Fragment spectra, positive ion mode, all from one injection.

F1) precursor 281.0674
mid-size peaks [10 to 40%] at m/z 69.0321 [C4H5O+] 109.0274 [C6H5O2+] 119.0479 [C8H7O+] 127.0380 [C6H7O3+] 153.0166 [C7H5O4+] 193.0478 [C10H9O4+ (C3H4O3 lost)].
big peaks [over 40%] at m/z 43.0171 [C2H3O+] 83.0116 [C4H3O2+] 85.0275 [C4H5O2+] 151.0387 [C8H7O3+].
Annotation: C13H13O7+; most likely C13H12O7 as [M+H]+. No structure assigned. Estimated probability 0.87. Retention 2.6 min.

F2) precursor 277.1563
mid-size peaks [10 to 40%] at m/z 86.0958 [C5H12N+] 107.0483 [C7H7O+] 204.1372 232.1306 [C14H18NO2+ (CH3NO lost)] 247.1339 249.1588 [C14H21N2O2+ (CO lost)] 259.1079.
big peaks [over 40%] at m/z 136.0748 [C8H10NO+] 171.1121 [C8H15N2O2+] 277.1551 [precursor].
Annotation: C15H20N2O3, [M+H]+: Cyclo(Tyr-Leu) or an isomer (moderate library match). O=C1NC(CC(C)C)C(=O)NC1Cc1ccc(O)cc1. Retention 2.6 min.

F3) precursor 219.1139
mid-size peaks [10 to 40%] at m/z 72.0437 [C3H6NO+] 77.0379 [C6H5+] 105.0688 [C8H9+] 113.0331 [C4H5N2O2+] 118.0631.
big peaks [over 40%] at m/z 44.0484 [C2H6N+] 91.0528 [C7H7+] 93.0688 [C7H9+] 103.0527 [C8H7+] 120.0806 [C8H10N+ (C4H5NO2 lost)].
Annotation: C12H15N2O2+; most likely C12H14N2O2 as [M+H]+. No structure assigned. Class: Carboxylic acids and derivatives. Estimated probability 0.97. Retention 2.6 min.
Chance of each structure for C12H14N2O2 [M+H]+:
- 0.49 3-benzyl-1-methylpiperazine-2,5-dione, CN1CC(=O)NC(Cc2ccccc2)C1=O
- 0.17 Cyclo(L-Phe-Ala), CC1NC(=O)C(Cc2ccccc2)NC1=O
- 0.34 something else

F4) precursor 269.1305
mid-size peaks [10 to 40%] at m/z 182.0961 [C13H12N+ (C3H5NO2 lost)] 183.0912 [C12H11N2+ (C4H6O2 lost)] 192.0823 194.0956 [C14H12N+ (C2H5NO2 lost)] 223.1231 225.1376 [C15H17N2+ (CO2 lost)] 238.1187.
big peaks [over 40%] at m/z 184.1001 238.0851 [C15H12NO2+ (CH5N lost)] 269.1276 [precursor].
Annotation: C16H17N2O2+; most likely C16H16N2O2 as [M+H]+. No structure assigned. Estimated probability 0.92. Retention 2.6 min.
Chance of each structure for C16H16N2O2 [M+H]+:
- 0.30 Rugulovasine B, CNC1Cc2c[nH]c3cccc(c23)C12C=C(C)C(=O)O2
- 0.12 CN1CC(C(=O)O)=CC2c3cccc4[nH]cc(c34)CC21
- 0.11 CC1=CC2(O)c3cccc4[nH]cc(c34)CC2N(C)C1=O
- 0.47 something else

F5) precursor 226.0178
small peaks [up to 10%] at m/z 81.0316 108.0422 125.0046 [C6H5OS+] 136.0388 [C7H6NO2+ (C2H2O2S lost)] 138.9636 163.0379 [C9H7O3+ (HNOS lost)] 180.0113 [C8H6NO2S+ (CH2O2 lost)] 208.0941.
mid-size peaks [10 to 40%] at m/z 83.9889 [C3H2NS+].
big peaks [over 40%] at m/z 208.0054 [C9H6NO3S+ (H2O lost)].
Annotation: C9H8NO4S+; most likely C9H7NO4S as [M+H]+. No structure assigned. Estimated probability 0.91. Retention 2.7 min.
Chance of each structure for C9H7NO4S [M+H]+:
- 0.13 8-hydroxyquinoline-5-sulfonic acid, O=S(=O)(O)c1ccc(O)c2ncccc12
- 0.87 something else

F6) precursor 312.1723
small peaks [up to 10%] at m/z 44.0485 [C2H6N+] 180.0801 194.0956 197.1071 [C13H13N2+] 312.1717 [precursor].
mid-size peaks [10 to 40%] at m/z 208.0755 [C14H10NO+] 225.1022 [C14H13N2O+ (C4H9NO lost)] 294.1595 [C18H20N3O+ (H2O lost)].
big peaks [over 40%] at m/z 223.1221 [C15H15N2+ (C3H7NO2 lost)] 268.1440.
Annotation: Ion formula C18H22N3O2+; adduct and structure open. Class: Ergoline and derivatives. Estimated probability 1.00. Retention 2.7 min.

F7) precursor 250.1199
small peaks [up to 10%] at m/z 81.0327 [C5H5O+] 96.9729 145.0636 [C10H9O+] 149.1075 162.0886 180.9590 192.0542.
mid-size peaks [10 to 40%] at m/z 192.1119 [C10H14N3O+ (C2H2O2 lost)] 250.1183 [precursor].
big peaks [over 40%] at m/z 204.1124 [C11H14N3O+ (CH2O2 lost)].
Annotation: C12H16N3O3+; most likely C12H15N3O3 as [M+H]+. No structure assigned. Estimated probability 0.87. Retention 2.7 min.

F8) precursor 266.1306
mid-size peaks [10 to 40%] at m/z 77.0381 [C6H5+] 94.0646 [C6H8N+] 106.0641 [C7H8N+] 154.0655 169.0762.
big peaks [over 40%] at m/z 81.0444 [C4H5N2+] 121.0754 [C7H9N2+] 130.0642 [C9H8N+] 149.0706 [C8H9N2O+] 150.0783 [C8H10N2O+•].
Annotation: C16H16N3O+; most likely C16H15N3O as [M+H]+. No structure assigned. Estimated probability 0.97. Retention 2.7 min.

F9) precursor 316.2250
small peaks [up to 10%] at m/z 41.0373 [C3H5+] 87.0998 98.0942 185.1291 239.0528 312.0388.
mid-size peaks [10 to 40%] at m/z 44.0485 [C2H6N+] 132.1008 [C6H14NO2+].
big peaks [over 40%] at m/z 86.0958 [C5H12N+] 157.1330 [C8H17N2O+].
Annotation: C15H30N3O4+; most likely C15H29N3O4 as [M+H]+. No structure assigned. Estimated probability 0.93. Retention 2.8 min.
Chance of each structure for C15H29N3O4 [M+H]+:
- 0.08 Ala-Ile-Ile, CCC(C)C(NC(=O)C(NC(=O)C(C)N)C(C)CC)C(=O)O
- 0.06 Ala-Ile-Leu, CCC(C)C(NC(=O)C(C)N)C(=O)NC(CC(C)C)C(=O)O
- 0.05 Ala-Leu-Ile, CCC(C)C(NC(=O)C(CC(C)C)NC(=O)C(C)N)C(=O)O
- 0.03 Ala-Leu-Leu, CC(C)CC(NC(=O)C(CC(C)C)NC(=O)C(C)N)C(=O)O
- 0.78 something else

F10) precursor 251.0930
mid-size peaks [10 to 40%] at m/z 91.0530 [C7H7+] 105.0690 [C8H9+] 115.0533 [C9H7+] 116.0605 [C9H8+•] 121.0631 [C8H9O+] 128.0600 131.0480 [C9H7O+].
big peaks [over 40%] at m/z 117.0699 [C9H9+] 127.0532 [C10H7+] 175.0387 [C10H7O3+ (C3H8O2 lost)].
Annotation: C13H15O5+; most likely C13H14O5 as [M+H]+. No structure assigned. Estimated probability 0.96. Retention 2.8 min.

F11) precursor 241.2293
small peaks [up to 10%] at m/z 86.0593 [C4H8NO+].
mid-size peaks [10 to 40%] at m/z 60.0431 [C2H6NO+] 72.0431 [C3H6NO+] 241.2271 [precursor].
big peaks [over 40%] at m/z 55.0525 83.0841 [C6H11+] 100.1114 [C6H14N+] 142.1221 [C8H16NO+ (C6H13N lost)] 199.2163 [C12H27N2+ (C2H2O lost)] 224.2007 [C14H26NO+ (NH3 lost)].
Annotation: C14H29N2O+; most likely C14H28N2O as [M+H]+. No structure assigned. Estimated probability 0.95. Retention 2.9 min.

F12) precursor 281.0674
small peaks [up to 10%] at m/z 161.0584 [C10H9O2+] 171.0100 179.0340.
mid-size peaks [10 to 40%] at m/z 177.0178 [C9H5O4+] 189.0535 [C11H9O3+ (C2H4O4 lost)] 205.0122 221.0446 245.0435 [C13H9O5+ (2 H2O lost)].
big peaks [over 40%] at m/z 217.0490 [C12H9O4+ (CH2O2 + H2O lost)] 263.0545 [C13H11O6+ (H2O lost)].
Annotation: C13H13O7+; most likely C13H12O7 as [M+H]+. No structure assigned. Estimated probability 0.95. Retention 3.0 min.

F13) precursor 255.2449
mid-size peaks [10 to 40%] at m/z 44.0483 [C2H6N+] 83.0844 [C6H11+] 130.1218 [C7H16NO+] 142.1200 182.1904.
big peaks [over 40%] at m/z 114.1268 [C7H16N+] 156.1371 [C9H18NO+ (C6H13N lost)] 213.2323 [C13H29N2+ (C2H2O lost)] 224.2009 [C14H26NO+ (CH5N lost)] 255.2424 [precursor].
Annotation: Ion formula C15H31N2O+; adduct and structure open. Estimated probability 0.94. Retention 3.0 min.

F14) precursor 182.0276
small peaks [up to 10%] at m/z 77.0377 [C6H5+] 84.0809 146.0216 155.0128 180.0097.
mid-size peaks [10 to 40%] at m/z 109.0096 [C6H5S+ (C2H3NO2 lost)] 136.0213 [C7H6NS+ (CH2O2 lost)] 167.0027 [C7H5NO2S+•].
big peaks [over 40%] at m/z 164.0155 [C8H6NOS+ (H2O lost)] 182.0262 [precursor].
Annotation: C8H8NO2S+; most likely C8H7NO2S as [M+H]+. No structure assigned. Estimated probability 0.88. Retention 3.1 min.

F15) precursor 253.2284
mid-size peaks [10 to 40%] at m/z 60.0431 [C2H6NO+] 85.0758 [C4H9N2+] 127.0870 140.1320 211.2163 [C13H27N2+ (C2H2O lost)] 236.2001 [C15H26NO+ (NH3 lost)].
big peaks [over 40%] at m/z 95.0850 [C7H11+] 100.1105 [C6H14N+] 141.1379 [C8H17N2+] 183.1478 [C10H19N2O+ (C5H10 lost)].
Annotation: Ion formula probably C15H29N2O+. Estimated probability 0.59. Retention 3.1 min.

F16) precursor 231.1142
small peaks [up to 10%] at m/z 88.0391 [C3H6NO2+].
mid-size peaks [10 to 40%] at m/z 77.0377 [C6H5+] 83.0119 [C4H3O2+] 116.0472 117.0687 [C9H9+] 127.0529 [C10H7+] 128.0618 [C10H8+•] 129.0556 [C9H7N+•] 143.0719 [C10H9N+•].
big peaks [over 40%] at m/z 144.0795 [C10H10N+ (C3H5NO2 lost)].
Annotation: C13H15N2O2+; most likely C13H14N2O2 as [M+H]+. No structure assigned. Estimated probability 0.99. Retention 3.3 min.
Chance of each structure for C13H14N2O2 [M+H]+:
- 0.19 COC(=O)C1Cc2c([nH]c3ccccc23)CN1
- 0.04 CN1Cc2[nH]c3ccccc3c2CC1C(=O)O
- 0.77 something else

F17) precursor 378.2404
small peaks [up to 10%] at m/z 106.0452 120.0800 [C8H10N+] 265.1544 [C14H21N2O3+] 270.1130 341.0274.
mid-size peaks [10 to 40%] at m/z 72.0797 [C4H10N+] 213.1615 [C16H21+] 233.1643 [C14H21N2O+].
big peaks [over 40%] at m/z 86.0956 [C5H12N+] 185.1637 [C10H21N2O+].
Annotation: C20H32N3O4+; most likely C20H31N3O4 as [M+H]+. No structure assigned. Class: Polypeptides. Estimated probability 0.97. Retention 3.3 min.
Chance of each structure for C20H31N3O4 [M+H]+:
- 0.44 Ile-Val-Phe, CCC(C)C(N)C(=O)NC(C(=O)NC(Cc1ccccc1)C(=O)O)C(C)C
- 0.04 Leu-Val-Phe, CC(C)CC(N)C(=O)NC(C(=O)NC(Cc1ccccc1)C(=O)O)C(C)C
- 0.03 Val-Ile-Phe, CCC(C)C(NC(=O)C(N)C(C)C)C(=O)NC(Cc1ccccc1)C(=O)O
- 0.49 something else

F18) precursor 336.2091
mid-size peaks [10 to 40%] at m/z 160.1117 [C11H14N+] 170.0953 [C12H12N+] 177.1387 276.1615 [C19H20N2+•] 291.1853 [C20H23N2+ (CH3NO lost)].
big peaks [over 40%] at m/z 120.0802 [C8H10N+] 130.0638 [C9H8N+] 138.1268 [C9H16N+] 144.0800 [C10H10N+] 336.2072 [precursor].
Annotation: C21H26N3O+; most likely C21H25N3O as [M+H]+. No structure assigned. Estimated probability 0.98. Retention 3.6 min.
Chance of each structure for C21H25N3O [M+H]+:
- 0.13 CC1(C)c2[nH]c3ccccc3c2CC23CN4CCCC4(CC21)C(=O)N3
- 0.05 CC1(C)c2[nH]c3ccccc3c2CC23NC(=O)C4(CCCN42)CCC13
- 0.82 something else

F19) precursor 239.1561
mid-size peaks [10 to 40%] at m/z 168.0800 [C12H10N+ (C4H9N lost)] 181.0891 182.0958 [C13H12N+ (C3H7N lost)] 196.1106 [C14H14N+ (C2H5N lost)] 210.1259 [C15H16N+ (CH3N lost)] 224.1293 [C15H16N2+•].
big peaks [over 40%] at m/z 183.0914 [C12H11N2+ (C4H8 lost)] 198.1270 [C14H16N+ (C2H3N lost)] 208.1113 [C15H14N+ (CH5N lost)] 239.1539 [precursor].
Annotation: Ion formula C16H19N2+; adduct and structure open. Estimated probability 1.00. Retention 3.6 min.

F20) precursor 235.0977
small peaks [up to 10%] at m/z 129.0694 157.0656 189.0909 [C12H13O2+ (CH2O2 lost)].
mid-size peaks [10 to 40%] at m/z 185.0594 [C12H9O2+ (CH6O2 lost)].
big peaks [over 40%] at m/z 217.0856 [C13H13O3+ (H2O lost)] 235.0963 [precursor].
Annotation: C13H15O4+; most likely C13H14O4 as [M+H]+. No structure assigned. Estimated probability 0.72. Retention 3.6 min.

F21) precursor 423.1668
mid-size peaks [10 to 40%] at m/z 285.1112 [C17H17O4+] 387.1429 [C21H23O7+ (2 H2O lost)].
big peaks [over 40%] at m/z 199.1115 [C14H15O+] 257.1165 [C16H17O3+] 271.1321 [C17H19O3+] 283.1326 [C18H19O3+] 299.1277 [C18H19O4+] 315.1585 [C19H23O4+] 317.1383 [C18H21O5+] 363.1428 [C19H23O7+ (C2H4O2 lost)].
Annotation: C21H27O9+; most likely C21H26O9 as [M+H]+. No structure assigned. Estimated probability 0.96. Retention 3.9 min.

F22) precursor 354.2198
small peaks [up to 10%] at m/z 197.1070 268.1443 354.2178 [precursor].
mid-size peaks [10 to 40%] at m/z 225.1020 [C14H13N2O+] 251.1180.
big peaks [over 40%] at m/z 208.0757 223.1223 [C15H15N2+] 294.1597.
Annotation: C21H28N3O2+; most likely C21H27N3O2 as [M+H]+. No structure assigned. Class: Ergoline and derivatives. Estimated probability 0.99. Retention 3.9 min.
Chance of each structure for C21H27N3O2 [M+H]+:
- 0.12 CC(C)OC(C)NC(=O)C1C=C2c3cccc4[nH]cc(c34)CC2N(C)C1 (in silico)
- 0.06 CCCOC(C)NC(=O)C1C=C2c3cccc4[nH]cc(c34)CC2N(C)C1 (in silico)
- 0.82 something else

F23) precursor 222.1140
mid-size peaks [10 to 40%] at m/z 43.0161 92.0479 [C6H6N+] 108.0798 [C7H10N+] 110.0579 122.0935 134.0586 [C8H8NO+ (C4H8O2 lost)] 194.1177.
big peaks [over 40%] at m/z 82.0644 [C5H8N+] 94.0644 [C6H8N+] 138.0537 [C7H8NO2+ (C5H8O lost)].
Annotation: C12H16NO3+; most likely C12H15NO3 as [M+H]+. No structure assigned. Estimated probability 0.91. Retention 4.0 min.

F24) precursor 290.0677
small peaks [up to 10%] at m/z 69.0331 [C4H5O+] 115.0479 178.0464 206.0857 290.0678.
mid-size peaks [10 to 40%] at m/z 244.0590 [C13H10NO4+ (CH2O2 lost)] 245.0699 272.0544 [C14H10NO5+ (H2O lost)].
big peaks [over 40%] at m/z 160.0381 [C9H6NO2+] 188.0332 [C10H6NO3+].
Annotation: C14H12NO6+; most likely C14H11NO6 as [M+H]+. No structure assigned. Estimated probability 0.95. Retention 4.1 min.

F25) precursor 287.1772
big peaks [over 40%] at m/z 69.0686 [C5H9+] 127.0531 [C10H7+] 129.0699 [C10H9+] 130.0636 [C9H8N+] 143.0728 [C10H9N+•] 144.0802 [C10H10N+] 154.0642 [C11H8N+] 158.0948 [C11H12N+] 168.0802 [C12H10N+] 181.0881 [C13H11N+•].
Annotation: C17H23N2O2+; most likely C17H22N2O2 as [M+H]+. No structure assigned. Estimated probability 0.98. Retention 4.2 min.

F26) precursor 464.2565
small peaks [up to 10%] at m/z 136.1106 [C9H14N+] 244.0967 [C14H14NO3+] 299.1358 [C17H19N2O3+] 436.2589 [C26H34N3O3+ (CO lost)].
mid-size peaks [10 to 40%] at m/z 138.1265 [C9H16N+] 147.1028 [C10H13N+•] 162.1268 [C11H16N+] 174.1265 [C12H16N+] 405.2166 [C25H29N2O3+ (C2H5NO lost)].
big peaks [over 40%] at m/z 464.2538 [precursor].
Annotation: C27H34N3O4+; most likely C27H33N3O4 as [M+H]+. No structure assigned. Estimated probability 0.96. Retention 4.2 min.
Chance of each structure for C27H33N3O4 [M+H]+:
- 0.29 Paraherquamide b, CN1C(=O)C23CCCN2CC12CC1(C(=O)Nc4c1ccc1c4OC=CC(C)(C)O1)C(C)(C)C2C3
- 0.04 C=C1COc2ccc3c(c2OC1)NC(=O)C31CC23CN4CCCCC4(CC2C1(C)C)C(=O)N3C
- 0.67 something else

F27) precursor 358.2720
small peaks [up to 10%] at m/z 186.1326 292.0838 297.1088 358.2701 [precursor].
mid-size peaks [10 to 40%] at m/z 86.0956 [C5H12N+] 132.1007 [C6H14NO2+] 157.1331 [C8H17N2O+] 185.1274 [C9H17N2O2+] 245.1865 [C15H23N3+•].
big peaks [over 40%] at m/z 174.1483 [C9H20NO2+].
Annotation: C18H36N3O4+; most likely C18H35N3O4 as [M+H]+. No structure assigned. Estimated probability 0.96. Retention 4.3 min.

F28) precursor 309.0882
mid-size peaks [10 to 40%] at m/z 180.0808 [C13H10N+] 204.0677 [C14H8N2+•] 207.0917 [C14H11N2+] 216.0681 [C15H8N2+•] 217.0758 [C15H9N2+ (C2H4O4 lost)] 232.0631 [C15H8N2O+•] 234.0783 [C15H10N2O+•] 263.0815 [C16H11N2O2+ (CH2O2 lost)].
big peaks [over 40%] at m/z 205.0758 [C14H9N2+] 206.0829 [C14H10N2+•].
Annotation: C17H13N2O4+; most likely C17H12N2O4 as [M+H]+. No structure assigned. Estimated probability 0.98. Retention 4.3 min.
Chance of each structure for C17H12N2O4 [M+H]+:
- 0.47 Flazin, O=C(O)c1cc2c([nH]c3ccccc32)c(-c2ccc(CO)o2)n1
- 0.08 O=C1c2ccncc2-c2[nH]c(=O)c3cc(CO)c(CO)cc3c21
- 0.07 O=C1c2ncccc2-c2[nH]c(=O)c3cc(CO)c(CO)cc3c21
- 0.06 O=C1c2cnccc2-c2[nH]c(=O)c3cc(CO)c(CO)cc3c21
- 0.03 Cc1c(C(=O)O)cc2n(c1=O)C(O)c1cc3ccccc3nc1-2 (in silico)
- 0.29 something else

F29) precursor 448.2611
small peaks [up to 10%] at m/z 147.1036 [C10H13N+•] 228.0998 [C14H14NO2+] 337.1916 [C26H25+] 347.2124 390.2199.
mid-size peaks [10 to 40%] at m/z 134.0957 [C9H12N+] 162.1267 [C11H16N+] 174.1271 [C12H16N+] 389.2221 [C25H29N2O2+ (C2H5NO lost)].
big peaks [over 40%] at m/z 448.2593 [precursor].
Annotation: C27H34N3O3+; most likely C27H33N3O3 as [M+H]+. No structure assigned. Estimated probability 0.95. Retention 4.3 min.

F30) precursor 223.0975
small peaks [up to 10%] at m/z 77.0378 [C6H5+] 141.0689 [C11H9+ (CH6O4 lost)] 149.0590 [C9H9O2+ (C3H6O2 lost)] 160.0511.
mid-size peaks [10 to 40%] at m/z 102.0462 [C8H6+•] 103.0541 [C8H7+] 130.0411 [C9H6O+•] 131.0485 [C9H7O+ (C3H8O3 lost)] 147.0435 [C9H7O2+ (C3H8O2 lost)].
big peaks [over 40%] at m/z 176.0463 [C10H8O3+•].
Annotation: C12H15O4+; most likely C12H14O4 as [M+H]+. No structure assigned. Estimated probability 0.92. Retention 4.5 min.

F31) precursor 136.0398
small peaks [up to 10%] at m/z 63.0251 115.0556.
mid-size peaks [10 to 40%] at m/z 41.0379 65.0384 [C5H5+ (C2HNO2 lost)] 80.0488 [C5H6N+ (C2O2 lost)] 136.0384 [precursor].
big peaks [over 40%] at m/z 62.9818 68.0127 [C3H2NO+ (C4H4O lost)] 81.0324 [C5H5O+ (C2HNO lost)] 108.0435 [C6H6NO+ (CO lost)].
Annotation: Ion formula C7H6NO2+; adduct and structure open. Estimated probability 1.00. Retention 4.6 min.

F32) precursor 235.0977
small peaks [up to 10%] at m/z 157.0645 158.0718 189.0881.
mid-size peaks [10 to 40%] at m/z 185.0595 [C12H9O2+ (CH6O2 lost)].
big peaks [over 40%] at m/z 217.0858 [C13H13O3+ (H2O lost)] 235.0959 [precursor].
Annotation: Ion formula C13H15O4+; adduct and structure open. Estimated probability 1.00. Retention 4.7 min.

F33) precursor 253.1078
mid-size peaks [10 to 40%] at m/z 81.0692 [C6H9+] 107.0486 [C7H7O+] 143.0502 150.0674 [C9H10O2+•] 177.0547 191.0307 233.0797.
big peaks [over 40%] at m/z 163.0388 [C9H7O3+ (C4H10O2 lost)] 176.0461 [C10H8O3+•] 206.0570 [C11H10O4+•].
Annotation: C13H17O5+; most likely C13H16O5 as [M+H]+. No structure assigned. Estimated probability 0.95. Retention 4.7 min.

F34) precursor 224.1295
big peaks [over 40%] at m/z 56.9635 81.0691 [C6H9+] 86.0960 [C5H12N+] 97.9428 98.0955 [C6H12N+] 112.1114 [C7H14N+] 126.0542 [C6H8NO2+ (C6H10O lost)] 140.0704 [C7H10NO2+ (C5H8O lost)] 150.0545 [C8H8NO2+ (C4H10O lost)] 164.0699 [C9H10NO2+ (C3H8O lost)].
Annotation: Ion formula C12H18NO3+; adduct and structure open. Estimated probability 0.99. Retention 4.9 min.

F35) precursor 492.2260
small peaks [up to 10%] at m/z 177.0654 [C9H9N2O2+].
mid-size peaks [10 to 40%] at m/z 248.1027 279.1112 [C17H15N2O2+] 364.1666 395.1706 464.2298 492.2240 [precursor].
big peaks [over 40%] at m/z 70.0644 [C4H8N+] 120.0803 [C8H10N+] 217.0965 [C12H13N2O2+].
Annotation: C26H30N5O5+; most likely C26H29N5O5 as [M+H]+. No structure assigned. Class: Carboxylic acids and derivatives. Estimated probability 0.98. Retention 4.9 min.
Chance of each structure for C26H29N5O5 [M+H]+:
- 0.16 CC1NC(=O)CNC(=O)c2ccccc2NC(=O)C2CCCN2C(=O)C(Cc2ccccc2)NC1=O (in silico)
- 0.84 something else

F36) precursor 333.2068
mid-size peaks [10 to 40%] at m/z 91.0528 [C7H7+] 143.0842 [C11H11+].
big peaks [over 40%] at m/z 67.0528 [C5H7+] 81.0698 [C6H9+] 95.0487 [C6H7O+] 95.0845 [C7H11+] 105.0690 [C8H9+] 131.0851 [C10H11+] 145.0998 [C11H13+] 157.1004 [C12H13+].
Annotation: C20H29O4+; most likely C20H28O4 as [M+H]+. No structure assigned. Estimated probability 1.00. Retention 5.1 min.
Chance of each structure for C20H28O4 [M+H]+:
- 0.46 Marrubiin, CC1CC2OC(=O)C3(C)CCCC(C)(C23)C1(O)CCc1ccoc1
- 0.54 something else

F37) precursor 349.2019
mid-size peaks [10 to 40%] at m/z 117.0695 [C9H9+] 143.0851 [C11H11+].
big peaks [over 40%] at m/z 67.0526 93.0687 [C7H9+] 95.0838 105.0688 [C8H9+] 119.0843 [C9H11+] 121.0639 [C8H9O+] 157.1002 [C12H13+] 171.1154 [C13H15+].
Annotation: Ion formula C20H29O5+; adduct and structure open. Estimated probability 0.99. Retention 5.2 min.

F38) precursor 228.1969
mid-size peaks [10 to 40%] at m/z 97.0998 [C7H13+] 107.0832 123.1159 [C9H15+] 147.1152 [C11H15+ (C2H11NO2 lost)] 228.1983.
big peaks [over 40%] at m/z 67.0537 [C5H7+] 81.0691 [C6H9+] 95.0845 [C7H11+] 175.1480 [C13H19+ (2 H2O + NH3 lost)] 193.1578 [C13H21O+ (H2O + NH3 lost)].
Annotation: Ion formula C13H26NO2+; adduct and structure open. Estimated probability 0.99. Retention 5.4 min.

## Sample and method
Sample origin: Aspergillus parvulus
MS platform: 6545 Q-TOF LC/MS
Sample: medium: malt extract autolysate agar (Oxoid); strain: IBT 22039; setting: agar plate screening
Data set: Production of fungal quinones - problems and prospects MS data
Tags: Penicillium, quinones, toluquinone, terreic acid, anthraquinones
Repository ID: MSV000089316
